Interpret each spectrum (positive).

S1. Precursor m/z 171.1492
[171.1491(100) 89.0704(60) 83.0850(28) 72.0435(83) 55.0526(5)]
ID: C9H19N2O+; most likely C9H18N2O as [M+H]+. No structure assigned. RT = 2.7 min.
Fragment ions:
- 72.0435 C3H6NO+ (C6H13N lost)
- 83.0850 C6H11+ (C3H8N2O lost)
- 89.0704 C3H9N2O+ (C6H10 lost)
- 171.1491 C9H19N2O+ precursor
Structure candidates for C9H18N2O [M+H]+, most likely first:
- 3-Cyclohexyl-1,1-dimethylurea, CN(C)C(=O)NC1CCCCC1 (0.28)
- something else (0.72)

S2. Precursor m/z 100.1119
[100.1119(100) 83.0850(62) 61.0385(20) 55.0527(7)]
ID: The ion is C6H14N+. RT = 3.6 min.
Fragment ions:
- 83.0850 C6H11+ (NH3 lost)
- 100.1119 C6H14N+ precursor

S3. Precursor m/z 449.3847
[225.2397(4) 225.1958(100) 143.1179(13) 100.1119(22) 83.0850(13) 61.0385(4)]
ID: The ion is C26H49N4O2+. RT = 3.6 min.
Fragment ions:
- 83.0850 C6H11+
- 100.1119 C6H14N+
- 143.1179 C7H15N2O+
- 225.1958 C13H25N2O+

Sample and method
Instrument: SYNAPT G2-Si
This injection: run type: blank; method: SYNAPT G2-Si, ion mobility LC-MS
Title: Evaluation of Ion Mobility Spectrometry for Improving Constitutional Assignment in Natural Products Mixtures
